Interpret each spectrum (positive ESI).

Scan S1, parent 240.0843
{"peaks": {"86.061": [4, "C4H8NO+"],"87.045": [62, "C4H7O2+"],"88.048": 3,"158.081": [24, "C7H12NO3+ (C2H3NaO2 lost)"],"172.097": [100, "C8H14NO3+ (CHNaO2 lost)"],"173.101": 10,"240.084": [8, "precursor"]}}
Assignment: C9H15NNaO5+; most likely C9H15NO5 as [M+Na]+. No structure assigned. Likely class: Carboxylic acids and derivatives. Another ion of the same compound would help confirm this. Estimated probability 0.92. RT 7.4 min.

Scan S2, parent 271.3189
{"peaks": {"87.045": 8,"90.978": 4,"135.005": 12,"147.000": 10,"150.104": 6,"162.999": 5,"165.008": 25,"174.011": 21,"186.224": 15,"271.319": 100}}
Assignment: Unknown. RT 7.5 min.

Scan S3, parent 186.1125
{"peaks": {"87.045": [85, "C4H7O2+ (C5H9NO lost)"],"88.048": 4,"100.076": [5, "C5H10NO+ (C4H6O2 lost)"],"101.060": [100, "C5H9O2+ (C4H7NO lost)"],"102.063": 6,"165.008": 6,"186.112": [48, "precursor"]}}
Assignment: The ion is C9H16NO3+. Estimated probability 0.99. RT 7.5 min.

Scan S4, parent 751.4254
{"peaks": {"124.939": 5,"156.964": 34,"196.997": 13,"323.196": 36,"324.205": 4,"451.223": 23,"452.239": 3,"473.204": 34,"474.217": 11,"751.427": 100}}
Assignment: Unassigned. RT 7.5 min.

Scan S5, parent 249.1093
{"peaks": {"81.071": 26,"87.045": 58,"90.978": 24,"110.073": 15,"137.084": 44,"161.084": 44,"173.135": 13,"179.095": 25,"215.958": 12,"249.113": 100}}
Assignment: Unknown. RT 7.5 min.

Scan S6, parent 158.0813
{"peaks": {"86.061": [34, "C4H8NO+ (C3H4O2 lost)"],"87.044": 1,"87.056": 2,"87.064": 2,"90.977": 17,"112.076": [7, "C6H10NO+ (CH2O2 lost)"],"158.081": [100, "precursor"]}}
Assignment: The ion is C7H12NO3+. Estimated probability 1.00. RT 7.5 min.

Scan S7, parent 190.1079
{"peaks": {"87.045": [100, "C4H7O2+"],"88.048": 6,"108.056": 6,"110.072": 8,"124.087": 8,"130.086": [37, "C6H12NO2+ (C2H4O2 lost)"],"148.087": 11,"149.084": 36,"167.007": 13,"190.108": [26, "precursor"]}}
Assignment: The ion is C8H16NO4+. Estimated probability 0.91. RT 7.5 min.

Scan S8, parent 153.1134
{"peaks": {"85.077": [12, "C4H9N2+ (C3H4N2 lost)"],"95.061": [23, "C5H7N2+ (C2H6N2 lost)"],"97.076": [12, "C5H9N2+ (C2H4N2 lost)"],"109.076": [15, "C6H9N2+ (CH4N2 lost)"],"110.072": [20, "C5H8N3+ (C2H5N lost)"],"111.080": 17,"111.092": [42, "C6H11N2+ (CH2N2 lost)"],"112.087": [100, "C5H10N3+ (C2H3N lost)"],"136.087": [37, "C7H10N3+ (NH3 lost)"],"153.113": [48, "precursor"]}}
Assignment: The ion is C7H13N4+. Estimated probability 1.00. RT 7.5 min.

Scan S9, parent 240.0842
{"peaks": {"86.061": 4,"87.045": [67, "C4H7O2+"],"88.048": 3,"158.081": [23, "C7H12NO3+ (C2H3NaO2 lost)"],"172.097": [100, "C8H14NO3+ (CHNaO2 lost)"],"173.100": 10,"240.084": [8, "precursor"]}}
Assignment: C9H15NNaO5+; most likely C9H15NO5 as [M+Na]+. No structure assigned. Likely class: Carboxylic acids and derivatives. Another ion of the same compound would help confirm this. Estimated probability 0.92. RT 7.5 min.

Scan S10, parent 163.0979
{"peaks": {"81.045": [39, "C4H5N2+ (C4H6N2 lost)"],"82.053": 39,"83.061": [20, "C4H7N2+ (C4H4N2 lost)"],"95.061": [19, "C5H7N2+ (C3H4N2 lost)"],"116.071": 27,"122.072": [96, "C6H8N3+ (C2H3N lost)"],"123.080": [45, "C6H9N3+•"],"136.087": [37, "C7H10N3+ (HCN lost)"],"140.082": 19,"163.098": [100, "precursor"]}}
Assignment: The ion is C8H11N4+. Estimated probability 1.00. RT 7.5 min.

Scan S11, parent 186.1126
{"peaks": {"87.045": [87, "C4H7O2+ (C5H9NO lost)"],"88.048": 5,"100.076": [5, "C5H10NO+ (C4H6O2 lost)"],"101.060": [100, "C5H9O2+ (C4H7NO lost)"],"102.063": 7,"165.008": 7,"186.112": [47, "precursor"]}}
Assignment: The ion is C9H16NO3+. Estimated probability 0.99. RT 7.6 min.

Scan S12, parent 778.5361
{"peaks": {"86.097": [48, "C5H12N+"],"95.087": 11,"146.982": [100, "C2H5NaO4P+"],"184.074": 50,"573.496": 9,"595.470": 44,"596.474": 20,"719.462": [27, "C39H69NaO8P+ (C3H9N lost)"],"720.472": 8,"778.534": [22, "precursor"]}}
Assignment: C42H78NNaO8P+; most likely C42H78NO8P as [M+Na]+. No structure assigned. Likely class: Glycerophospholipids. Estimated probability 0.95. RT 7.6 min.

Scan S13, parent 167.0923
{"peaks": {"87.045": 7,"97.077": 3,"109.076": [7, "C6H9N2+ (CH2N2O lost)"],"111.092": [5, "C6H11N2+ (CN2O lost)"],"122.071": 4,"124.087": [12, "C6H10N3+ (HNCO lost)"],"125.082": [100, "C5H9N4+ (C2H2O lost)"],"126.086": 6,"150.103": 9,"167.095": [13, "precursor"]}}
Assignment: C7H11N4O+; most likely C7H10N4O as [M+H]+. No structure assigned. Likely class: Organonitrogen compounds. Estimated probability 0.94. RT 7.6 min.
Ranked candidates for C7H10N4O [M+H]+: 0.06 CC(=O)Nc1nc(C)nc(C)n1 (in silico); 0.05 CC(=O)Nc1nnc(C)c(C)n1 (in silico); 0.04 N-[6-(methylamino)pyrimidin-4-yl]acetamide, CNc1cc(NC(C)=O)ncn1; 0.85 something else

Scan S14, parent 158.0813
{"peaks": {"86.061": [35, "C4H8NO+ (C3H4O2 lost)"],"87.045": 1,"87.056": 3,"87.064": 1,"90.977": 19,"112.076": [7, "C6H10NO+ (CH2O2 lost)"],"114.092": 1,"130.087": 1,"158.081": [100, "precursor"]}}
Assignment: The ion is C7H12NO3+. Estimated probability 1.00. RT 7.6 min.

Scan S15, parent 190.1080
{"peaks": {"87.045": [100, "C4H7O2+"],"107.061": 8,"109.076": 7,"110.072": 10,"124.087": 7,"130.086": [33, "C6H12NO2+ (C2H4O2 lost)"],"148.087": 12,"149.082": [50, "C6H13O4+ (C2H3N lost)"],"167.007": 15,"190.108": [26, "precursor"]}}
Assignment: The ion is C8H16NO4+. Estimated probability 0.91. RT 7.6 min.

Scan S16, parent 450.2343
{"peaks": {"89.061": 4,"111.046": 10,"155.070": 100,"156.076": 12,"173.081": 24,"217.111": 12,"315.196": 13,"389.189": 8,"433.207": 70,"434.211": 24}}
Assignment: Unknown. RT 7.6 min.

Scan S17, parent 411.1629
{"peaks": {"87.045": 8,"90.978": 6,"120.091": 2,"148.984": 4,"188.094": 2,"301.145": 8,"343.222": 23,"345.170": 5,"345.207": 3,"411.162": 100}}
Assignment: Unknown. RT 7.6 min.

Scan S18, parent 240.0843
{"peaks": {"86.061": [4, "C4H8NO+"],"87.045": [67, "C4H7O2+"],"88.048": 3,"158.081": [27, "C7H12NO3+ (C2H3NaO2 lost)"],"172.097": [100, "C8H14NO3+ (CHNaO2 lost)"],"173.100": 12,"240.084": [9, "precursor"]}}
Assignment: C9H15NNaO5+; most likely C9H15NO5 as [M+Na]+. No structure assigned. Likely class: Carboxylic acids and derivatives. Another ion of the same compound would help confirm this. Estimated probability 0.92. RT 7.6 min.

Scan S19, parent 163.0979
{"peaks": {"81.045": [33, "C4H5N2+ (C4H6N2 lost)"],"82.053": 34,"83.061": [19, "C4H7N2+ (C4H4N2 lost)"],"95.061": [17, "C5H7N2+ (C3H4N2 lost)"],"116.072": 32,"122.071": [100, "C6H8N3+ (C2H3N lost)"],"123.080": [50, "C6H9N3+•"],"124.087": [24, "C6H10N3+ (C2HN lost)"],"136.087": [44, "C7H10N3+ (HCN lost)"],"163.098": [99, "precursor"]}}
Assignment: The ion is C8H11N4+. Estimated probability 1.00. RT 7.7 min.

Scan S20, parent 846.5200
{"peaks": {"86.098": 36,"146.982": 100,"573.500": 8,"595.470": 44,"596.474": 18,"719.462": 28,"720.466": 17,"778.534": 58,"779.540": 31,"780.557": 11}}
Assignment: No confident match or formula. RT 7.7 min.

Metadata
Source: Zea mays
Instrument: Q-Exactive
Health: healthy
Method: Q-Exactive LC-MS/MS
Project: 3D-Maize I
MassIVE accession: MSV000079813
